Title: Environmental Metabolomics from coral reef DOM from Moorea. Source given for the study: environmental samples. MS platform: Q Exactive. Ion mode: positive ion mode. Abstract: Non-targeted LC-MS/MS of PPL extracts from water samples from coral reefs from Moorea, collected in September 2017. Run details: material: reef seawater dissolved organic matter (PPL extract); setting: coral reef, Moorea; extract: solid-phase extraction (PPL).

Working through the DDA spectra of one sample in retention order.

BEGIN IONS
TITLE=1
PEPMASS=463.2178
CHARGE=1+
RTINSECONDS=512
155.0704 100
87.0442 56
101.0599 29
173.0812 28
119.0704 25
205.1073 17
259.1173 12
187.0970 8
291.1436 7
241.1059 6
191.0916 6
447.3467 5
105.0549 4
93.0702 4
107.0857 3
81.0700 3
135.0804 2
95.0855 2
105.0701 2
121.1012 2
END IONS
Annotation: Ion C21H35O11+, likely [M+H]+ of C21H34O11; structure open. (p = 0.94).
Annotated peaks: m/z 87.0442 C4H7O2+; m/z 101.0599 C5H9O2+; m/z 105.0549 C4H9O3+; m/z 119.0704 C5H11O3+; m/z 155.0704 C8H11O3+; m/z 173.0812 C8H13O4+; m/z 187.0970 C9H15O4+; m/z 191.0916 C8H15O5+; m/z 205.1073 C9H17O5+; m/z 259.1173 C12H19O6+; m/z 291.1436 C13H23O7+

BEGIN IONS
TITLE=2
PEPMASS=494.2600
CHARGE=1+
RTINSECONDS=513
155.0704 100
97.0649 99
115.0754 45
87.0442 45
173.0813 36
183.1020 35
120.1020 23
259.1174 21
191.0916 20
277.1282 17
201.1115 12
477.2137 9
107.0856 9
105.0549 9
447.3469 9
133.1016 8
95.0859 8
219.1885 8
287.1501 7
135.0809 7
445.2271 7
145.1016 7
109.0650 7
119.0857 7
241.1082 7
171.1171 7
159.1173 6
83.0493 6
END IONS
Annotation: Composition C22H40NO11+; not identified further. Class: Carboxylic acids and derivatives. (p = 1.00).
Annotated peaks: m/z 83.0493 C5H7O+; m/z 87.0442 C4H7O2+; m/z 95.0859 C7H11+; m/z 97.0649 C6H9O+; m/z 105.0549 C4H9O3+; m/z 107.0856 C8H11+; m/z 109.0650 C7H9O+; m/z 115.0754 C6H11O2+; m/z 119.0857 C9H11+; m/z 133.1016 C10H13+; m/z 135.0809 C9H11O+; m/z 145.1016 C11H13+; m/z 155.0704 C8H11O3+; m/z 159.1173 C12H15+; m/z 171.1171 C13H15+; m/z 173.0813 C8H13O4+; m/z 183.1020 C10H15O3+; m/z 191.0916 C8H15O5+; m/z 241.1082 C12H17O5+; m/z 259.1174 C12H19O6+; m/z 277.1282 C12H21O7+; m/z 287.1501 C14H23O6+

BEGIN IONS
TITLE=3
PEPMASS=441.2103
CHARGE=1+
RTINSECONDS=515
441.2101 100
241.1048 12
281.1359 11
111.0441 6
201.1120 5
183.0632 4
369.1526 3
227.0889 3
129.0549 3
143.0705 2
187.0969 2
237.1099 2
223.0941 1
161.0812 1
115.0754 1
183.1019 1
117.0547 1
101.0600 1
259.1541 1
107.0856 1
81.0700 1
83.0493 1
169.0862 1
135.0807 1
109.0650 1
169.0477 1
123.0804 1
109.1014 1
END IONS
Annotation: Ion C20H34NaO9+, likely [M+Na]+ of C20H34O9; structure open. (p = 0.97).
Annotated peaks: m/z 81.0700 C6H9+; m/z 83.0493 C5H7O+; m/z 101.0600 C5H9O2+; m/z 107.0856 C8H11+; m/z 109.0650 C7H9O+; m/z 109.1014 C8H13+; m/z 111.0441 C6H7O2+; m/z 115.0754 C6H11O2+; m/z 117.0547 C5H9O3+; m/z 123.0804 C8H11O+; m/z 129.0549 C6H9O3+; m/z 135.0807 C9H11O+; m/z 143.0705 C7H11O3+; m/z 161.0812 C7H13O4+; m/z 169.0477 C6H10NaO4+; m/z 169.0862 C9H13O3+; m/z 183.0632 C7H12NaO4+; m/z 183.1019 C10H15O3+; m/z 187.0969 C9H15O4+; m/z 201.1120 C10H17O4+; m/z 223.0941 C10H16NaO4+; m/z 227.0889 C9H16NaO5+; m/z 237.1099 C11H18NaO4+; m/z 241.1048 C10H18NaO5+; m/z 259.1541 C13H23O5+; m/z 281.1359 C13H22NaO5+; m/z 369.1526 C16H26NaO8+; m/z 441.2101 C20H34NaO9+ (precursor)

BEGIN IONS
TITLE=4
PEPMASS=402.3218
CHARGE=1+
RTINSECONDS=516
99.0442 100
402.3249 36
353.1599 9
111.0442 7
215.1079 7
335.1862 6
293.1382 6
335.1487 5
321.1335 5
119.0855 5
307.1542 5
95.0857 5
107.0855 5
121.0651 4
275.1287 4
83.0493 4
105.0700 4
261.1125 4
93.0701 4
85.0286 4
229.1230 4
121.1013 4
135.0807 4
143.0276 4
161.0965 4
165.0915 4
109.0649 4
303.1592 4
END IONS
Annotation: Composition C22H44NO5+; not identified further. (p = 0.97).
Annotated peaks: m/z 83.0493 C5H7O+; m/z 85.0286 C4H5O2+; m/z 93.0701 C7H9+; m/z 95.0857 C7H11+; m/z 99.0442 C5H7O2+; m/z 105.0700 C8H9+; m/z 107.0855 C8H11+; m/z 111.0442 C6H7O2+; m/z 119.0855 C9H11+; m/z 121.0651 C8H9O+; m/z 402.3249 C22H44NO5+ (precursor)

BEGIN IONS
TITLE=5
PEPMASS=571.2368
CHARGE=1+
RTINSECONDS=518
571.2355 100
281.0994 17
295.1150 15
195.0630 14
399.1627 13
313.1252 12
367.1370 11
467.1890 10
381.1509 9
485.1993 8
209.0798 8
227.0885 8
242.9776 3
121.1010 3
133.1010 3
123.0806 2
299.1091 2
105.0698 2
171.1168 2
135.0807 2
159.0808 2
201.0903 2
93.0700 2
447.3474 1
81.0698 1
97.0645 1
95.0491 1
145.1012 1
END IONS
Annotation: Ion C25H40NaO13+, likely [M+Na]+ of C25H40O13; structure open. (p = 0.97).
Ranked candidates for C25H40O13 [M+Na]+: COC(=O)CC(C)OC(=O)CC(C)OC(=O)CC(C)OC(=O)CC(C)OC(=O)CC(C)OC(=O)CC(C)O (in silico) (8%); CCC(O)C(=O)OC(CC)C(=O)OC(CC)C(=O)OC(CC)C(=O)OC(CC)C(=O)OC(CC)C(=O)OC (5%); other (87%)
Annotated peaks: m/z 81.0698 C6H9+; m/z 93.0700 C7H9+; m/z 95.0491 C6H7O+; m/z 97.0645 C6H9O+; m/z 105.0698 C8H9+; m/z 121.1010 C9H13+; m/z 123.0806 C8H11O+; m/z 133.1010 C10H13+; m/z 135.0807 C9H11O+; m/z 145.1012 C11H13+; m/z 159.0808 C11H11O+; m/z 171.1168 C13H15+; m/z 195.0630 C8H12NaO4+; m/z 209.0798 C9H14NaO4+; m/z 227.0885 C9H16NaO5+; m/z 281.0994 C12H18NaO6+; m/z 295.1150 C13H20NaO6+; m/z 313.1252 C13H22NaO7+; m/z 367.1370 C16H24NaO8+; m/z 381.1509 C17H26NaO8+; m/z 399.1627 C17H28NaO9+; m/z 467.1890 C21H32NaO10+; m/z 485.1993 C21H34NaO11+; m/z 571.2355 C25H40NaO13+ (precursor)

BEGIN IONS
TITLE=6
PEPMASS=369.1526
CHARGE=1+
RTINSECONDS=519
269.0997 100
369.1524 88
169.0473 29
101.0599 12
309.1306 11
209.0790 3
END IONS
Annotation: Ion C16H26NaO8+, likely [M+Na]+ of C16H26O8; structure open. (p = 0.94).
Annotated peaks: m/z 101.0599 C5H9O2+; m/z 169.0473 C6H10NaO4+; m/z 269.0997 C11H18NaO6+; m/z 309.1306 C14H22NaO6+; m/z 369.1524 C16H26NaO8+ (precursor)

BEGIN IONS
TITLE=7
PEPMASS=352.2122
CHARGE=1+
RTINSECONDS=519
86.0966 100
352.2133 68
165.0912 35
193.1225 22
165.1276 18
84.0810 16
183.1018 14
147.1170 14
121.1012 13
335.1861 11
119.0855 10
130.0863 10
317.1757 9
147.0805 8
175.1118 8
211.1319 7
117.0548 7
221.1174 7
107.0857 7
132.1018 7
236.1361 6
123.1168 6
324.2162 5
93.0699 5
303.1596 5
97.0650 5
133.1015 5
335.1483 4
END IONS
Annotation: Composition C19H30NO5+; not identified further. (p = 1.00).
Annotated peaks: m/z 84.0810 C5H10N+; m/z 86.0966 C5H12N+; m/z 93.0699 C7H9+; m/z 97.0650 C6H9O+; m/z 107.0857 C8H11+; m/z 117.0548 C5H9O3+; m/z 119.0855 C9H11+; m/z 121.1012 C9H13+; m/z 123.1168 C9H15+; m/z 130.0863 C6H12NO2+; m/z 132.1018 C6H14NO2+; m/z 133.1015 C10H13+; m/z 147.0805 C10H11O+; m/z 147.1170 C11H15+; m/z 165.0912 C10H13O2+; m/z 165.1276 C11H17O+; m/z 175.1118 C12H15O+; m/z 183.1018 C10H15O3+; m/z 193.1225 C12H17O2+; m/z 221.1174 C13H17O3+; m/z 303.1596 C18H23O4+; m/z 317.1757 C19H25O4+; m/z 324.2162 C18H30NO4+; m/z 335.1861 C19H27O5+; m/z 352.2133 C19H30NO5+ (precursor)

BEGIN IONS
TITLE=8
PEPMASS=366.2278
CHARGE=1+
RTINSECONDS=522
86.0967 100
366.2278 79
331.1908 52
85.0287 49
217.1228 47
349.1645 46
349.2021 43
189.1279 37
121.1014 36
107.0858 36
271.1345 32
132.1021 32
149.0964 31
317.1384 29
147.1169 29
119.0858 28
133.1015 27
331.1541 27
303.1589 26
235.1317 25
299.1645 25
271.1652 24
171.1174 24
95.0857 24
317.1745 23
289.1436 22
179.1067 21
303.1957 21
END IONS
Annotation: Composition C20H32NO5+; not identified further. (p = 0.91).
Annotated peaks: m/z 85.0287 C4H5O2+; m/z 95.0857 C7H11+; m/z 107.0858 C8H11+; m/z 119.0858 C9H11+; m/z 121.1014 C9H13+; m/z 133.1015 C10H13+; m/z 147.1169 C11H15+; m/z 149.0964 C10H13O+; m/z 171.1174 C13H15+; m/z 179.1067 C11H15O2+; m/z 189.1279 C13H17O+; m/z 217.1228 C14H17O2+; m/z 271.1345 C17H19O3+; m/z 289.1436 C17H21O4+; m/z 299.1645 C19H23O3+; m/z 303.1589 C18H23O4+; m/z 303.1957 C19H27O3+; m/z 317.1745 C19H25O4+; m/z 331.1908 C20H27O4+; m/z 349.2021 C20H29O5+; m/z 366.2278 C20H32NO5+ (precursor)

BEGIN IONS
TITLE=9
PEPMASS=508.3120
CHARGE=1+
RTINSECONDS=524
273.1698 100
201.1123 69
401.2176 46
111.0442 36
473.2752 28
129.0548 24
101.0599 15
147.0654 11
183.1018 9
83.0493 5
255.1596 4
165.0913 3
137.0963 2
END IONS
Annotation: Ion C24H46NO10+, likely [M+NH4]+ of C24H42O10; structure open. (p = 0.99).
Ranked candidates for C24H42O10 [M+NH4]+: O=C(CCCCC(=O)OCCCCOC(=O)CCCCC(=O)OCCCCO)OCCCCO (40%); other (60%)
Annotated peaks: m/z 83.0493 C5H7O+; m/z 101.0599 C5H9O2+; m/z 111.0442 C6H7O2+; m/z 129.0548 C6H9O3+; m/z 147.0654 C6H11O4+; m/z 183.1018 C10H15O3+; m/z 201.1123 C10H17O4+; m/z 255.1596 C14H23O4+; m/z 273.1698 C14H25O5+; m/z 473.2752 C24H41O9+

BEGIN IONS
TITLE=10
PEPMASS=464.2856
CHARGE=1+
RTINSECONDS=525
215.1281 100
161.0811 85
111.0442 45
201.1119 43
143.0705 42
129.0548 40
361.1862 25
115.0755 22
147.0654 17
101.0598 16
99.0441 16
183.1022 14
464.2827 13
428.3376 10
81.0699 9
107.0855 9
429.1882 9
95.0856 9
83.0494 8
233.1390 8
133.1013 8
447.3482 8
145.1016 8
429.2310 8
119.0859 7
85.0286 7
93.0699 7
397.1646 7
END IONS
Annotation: Ion C22H42NO9+, likely [M+NH4]+ of C22H38O9; structure open. (p = 0.91).
Annotated peaks: m/z 81.0699 C6H9+; m/z 83.0494 C5H7O+; m/z 85.0286 C4H5O2+; m/z 93.0699 C7H9+; m/z 95.0856 C7H11+; m/z 99.0441 C5H7O2+; m/z 101.0598 C5H9O2+; m/z 107.0855 C8H11+; m/z 111.0442 C6H7O2+; m/z 115.0755 C6H11O2+; m/z 119.0859 C9H11+; m/z 129.0548 C6H9O3+; m/z 133.1013 C10H13+; m/z 143.0705 C7H11O3+; m/z 145.1016 C11H13+; m/z 147.0654 C6H11O4+; m/z 161.0811 C7H13O4+; m/z 183.1022 C10H15O3+; m/z 201.1119 C10H17O4+; m/z 215.1281 C11H19O4+; m/z 233.1390 C11H21O5+; m/z 361.1862 C17H29O8+; m/z 464.2827 C22H42NO9+ (precursor)

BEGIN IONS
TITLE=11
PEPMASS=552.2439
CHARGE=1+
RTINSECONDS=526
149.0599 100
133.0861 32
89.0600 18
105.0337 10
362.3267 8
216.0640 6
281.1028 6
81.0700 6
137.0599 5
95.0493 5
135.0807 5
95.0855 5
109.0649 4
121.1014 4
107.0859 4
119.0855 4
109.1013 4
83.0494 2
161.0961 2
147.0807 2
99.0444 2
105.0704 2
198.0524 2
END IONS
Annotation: Ion C27H38NO11+, likely [M+NH4]+ of C27H34O11; structure open. (p = 0.94).
Annotated peaks: m/z 81.0700 C6H9+; m/z 89.0600 C4H9O2+; m/z 95.0493 C6H7O+; m/z 95.0855 C7H11+; m/z 105.0337 C7H5O+; m/z 107.0859 C8H11+; m/z 109.0649 C7H9O+; m/z 119.0855 C9H11+; m/z 121.1014 C9H13+; m/z 133.0861 C6H13O3+; m/z 135.0807 C9H11O+; m/z 137.0599 C8H9O2+; m/z 149.0599 C9H9O2+; m/z 281.1028 C14H17O6+

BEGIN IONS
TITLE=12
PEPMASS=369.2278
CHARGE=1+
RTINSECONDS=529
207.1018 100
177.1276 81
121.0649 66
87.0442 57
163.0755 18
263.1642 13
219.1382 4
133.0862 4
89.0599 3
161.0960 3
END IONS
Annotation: Composition C20H33O6+; not identified further. Class: Benzene and substituted derivatives. (p = 1.00).
Annotated peaks: m/z 87.0442 C4H7O2+; m/z 121.0649 C8H9O+; m/z 163.0755 C10H11O2+; m/z 177.1276 C12H17O+; m/z 207.1018 C12H15O3+; m/z 219.1382 C14H19O2+; m/z 263.1642 C16H23O3+

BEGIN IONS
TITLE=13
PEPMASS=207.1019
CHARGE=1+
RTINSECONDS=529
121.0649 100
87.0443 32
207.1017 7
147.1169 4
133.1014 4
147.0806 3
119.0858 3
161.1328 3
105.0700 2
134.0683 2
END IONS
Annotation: Composition C12H15O3+; not identified further. (p = 1.00).
Annotated peaks: m/z 87.0443 C4H7O2+; m/z 121.0649 C8H9O+; m/z 207.1017 C12H15O3+ (precursor)

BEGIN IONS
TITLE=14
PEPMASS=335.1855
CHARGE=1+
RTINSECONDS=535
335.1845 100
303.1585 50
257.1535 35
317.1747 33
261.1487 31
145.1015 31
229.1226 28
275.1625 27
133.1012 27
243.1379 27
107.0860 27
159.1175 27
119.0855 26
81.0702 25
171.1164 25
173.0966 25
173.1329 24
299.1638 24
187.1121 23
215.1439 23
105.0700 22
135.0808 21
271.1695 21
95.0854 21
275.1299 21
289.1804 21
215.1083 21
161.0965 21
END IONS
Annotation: Composition C19H27O5+; not identified further. (p = 1.00).
Annotated peaks: m/z 81.0702 C6H9+; m/z 95.0854 C7H11+; m/z 105.0700 C8H9+; m/z 107.0860 C8H11+; m/z 119.0855 C9H11+; m/z 133.1012 C10H13+; m/z 135.0808 C9H11O+; m/z 145.1015 C11H13+; m/z 159.1175 C12H15+; m/z 161.0965 C11H13O+; m/z 171.1164 C13H15+; m/z 173.0966 C12H13O+; m/z 173.1329 C13H17+; m/z 187.1121 C13H15O+; m/z 215.1439 C15H19O+; m/z 229.1226 C15H17O2+; m/z 243.1379 C16H19O2+; m/z 257.1535 C17H21O2+; m/z 261.1487 C16H21O3+; m/z 271.1695 C18H23O2+; m/z 289.1804 C18H25O3+; m/z 299.1638 C19H23O3+; m/z 303.1585 C18H23O4+; m/z 317.1747 C19H25O4+; m/z 335.1845 C19H27O5+ (precursor)

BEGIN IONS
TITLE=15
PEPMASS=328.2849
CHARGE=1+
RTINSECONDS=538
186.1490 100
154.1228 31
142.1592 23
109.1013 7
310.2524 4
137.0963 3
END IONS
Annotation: Best ion formula, uncertain: C19H38NO3+. (p = 0.88).
Annotated peaks: m/z 109.1013 C8H13+; m/z 142.1592 C9H20N+; m/z 154.1228 C9H16NO+; m/z 186.1490 C10H20NO2+

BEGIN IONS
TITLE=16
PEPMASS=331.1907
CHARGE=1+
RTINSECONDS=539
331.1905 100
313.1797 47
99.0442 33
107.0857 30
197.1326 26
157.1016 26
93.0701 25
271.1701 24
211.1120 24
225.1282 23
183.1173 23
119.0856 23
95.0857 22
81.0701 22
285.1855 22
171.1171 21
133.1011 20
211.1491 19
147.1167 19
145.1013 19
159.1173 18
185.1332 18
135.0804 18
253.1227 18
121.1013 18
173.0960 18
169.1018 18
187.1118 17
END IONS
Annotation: Composition C20H27O4+; not identified further. (p = 0.99).
Annotated peaks: m/z 81.0701 C6H9+; m/z 93.0701 C7H9+; m/z 95.0857 C7H11+; m/z 99.0442 C5H7O2+; m/z 107.0857 C8H11+; m/z 119.0856 C9H11+; m/z 121.1013 C9H13+; m/z 133.1011 C10H13+; m/z 135.0804 C9H11O+; m/z 145.1013 C11H13+; m/z 147.1167 C11H15+; m/z 157.1016 C12H13+; m/z 159.1173 C12H15+; m/z 169.1018 C13H13+; m/z 171.1171 C13H15+; m/z 173.0960 C12H13O+; m/z 183.1173 C14H15+; m/z 185.1332 C14H17+; m/z 187.1118 C13H15O+; m/z 197.1326 C15H17+; m/z 211.1120 C15H15O+; m/z 211.1491 C16H19+; m/z 225.1282 C16H17O+; m/z 253.1227 C17H17O2+; m/z 271.1701 C18H23O2+; m/z 285.1855 C19H25O2+; m/z 313.1797 C20H25O3+; m/z 331.1905 C20H27O4+ (precursor)

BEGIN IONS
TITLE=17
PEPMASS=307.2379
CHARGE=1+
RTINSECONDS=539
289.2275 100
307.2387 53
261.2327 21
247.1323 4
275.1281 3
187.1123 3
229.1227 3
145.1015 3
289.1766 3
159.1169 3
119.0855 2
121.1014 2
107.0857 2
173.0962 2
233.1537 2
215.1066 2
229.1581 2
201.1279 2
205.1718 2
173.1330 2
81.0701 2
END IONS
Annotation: Composition C18H31N2O2+; not identified further. (p = 0.99).
Annotated peaks: m/z 261.2327 C17H29N2+; m/z 289.2275 C18H29N2O+; m/z 307.2387 C18H31N2O2+ (precursor)

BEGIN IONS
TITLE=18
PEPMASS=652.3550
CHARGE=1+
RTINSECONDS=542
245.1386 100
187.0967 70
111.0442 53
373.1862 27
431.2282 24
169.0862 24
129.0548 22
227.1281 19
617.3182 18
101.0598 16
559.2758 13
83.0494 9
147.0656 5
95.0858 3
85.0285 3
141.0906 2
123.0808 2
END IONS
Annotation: Ion C30H54NO14+, likely [M+NH4]+ of C30H50O14; structure open. (p = 0.92).
Annotated peaks: m/z 83.0494 C5H7O+; m/z 101.0598 C5H9O2+; m/z 111.0442 C6H7O2+; m/z 129.0548 C6H9O3+; m/z 147.0656 C6H11O4+; m/z 169.0862 C9H13O3+; m/z 187.0967 C9H15O4+; m/z 227.1281 C12H19O4+; m/z 245.1386 C12H21O5+; m/z 373.1862 C18H29O8+; m/z 431.2282 C21H35O9+; m/z 559.2758 C27H43O12+; m/z 617.3182 C30H49O13+

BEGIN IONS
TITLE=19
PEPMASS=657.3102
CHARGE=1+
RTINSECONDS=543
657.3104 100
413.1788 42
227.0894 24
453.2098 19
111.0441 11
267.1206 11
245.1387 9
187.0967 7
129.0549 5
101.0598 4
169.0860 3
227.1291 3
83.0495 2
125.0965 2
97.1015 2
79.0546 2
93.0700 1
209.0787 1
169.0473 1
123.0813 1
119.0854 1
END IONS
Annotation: Ion C30H50NaO14+, likely [M+Na]+ of C30H50O14; structure open. (p = 0.96).
Annotated peaks: m/z 79.0546 C6H7+; m/z 83.0495 C5H7O+; m/z 97.1015 C7H13+; m/z 101.0598 C5H9O2+; m/z 111.0441 C6H7O2+; m/z 125.0965 C8H13O+; m/z 129.0549 C6H9O3+; m/z 169.0860 C9H13O3+; m/z 187.0967 C9H15O4+; m/z 227.0894 C9H16NaO5+; m/z 227.1291 C12H19O4+; m/z 245.1387 C12H21O5+; m/z 267.1206 C12H20NaO5+; m/z 413.1788 C18H30NaO9+; m/z 453.2098 C21H34NaO9+; m/z 657.3104 C30H50NaO14+ (precursor)

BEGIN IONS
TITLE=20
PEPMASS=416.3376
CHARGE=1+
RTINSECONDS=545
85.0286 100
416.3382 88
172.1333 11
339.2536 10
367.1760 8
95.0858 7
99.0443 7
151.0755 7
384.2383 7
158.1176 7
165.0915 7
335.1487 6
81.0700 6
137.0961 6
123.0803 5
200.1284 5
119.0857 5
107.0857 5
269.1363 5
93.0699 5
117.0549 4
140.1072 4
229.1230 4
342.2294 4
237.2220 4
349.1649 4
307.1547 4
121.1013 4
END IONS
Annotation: Level 3: CAR 16:0;O | C23H45NO5 | [M+H]+.
Annotated peaks: m/z 81.0700 C6H9+; m/z 85.0286 C4H5O2+; m/z 93.0699 C7H9+; m/z 95.0858 C7H11+; m/z 99.0443 C5H7O2+; m/z 107.0857 C8H11+; m/z 117.0549 C5H9O3+; m/z 119.0857 C9H11+; m/z 121.1013 C9H13+; m/z 123.0803 C8H11O+; m/z 137.0961 C9H13O+; m/z 140.1072 C8H14NO+; m/z 151.0755 C9H11O2+; m/z 158.1176 C8H16NO2+; m/z 165.0915 C10H13O2+; m/z 172.1333 C9H18NO2+; m/z 200.1284 C10H18NO3+; m/z 237.2220 C16H29O+; m/z 339.2536 C20H35O4+; m/z 416.3382 C23H46NO5+ (precursor)
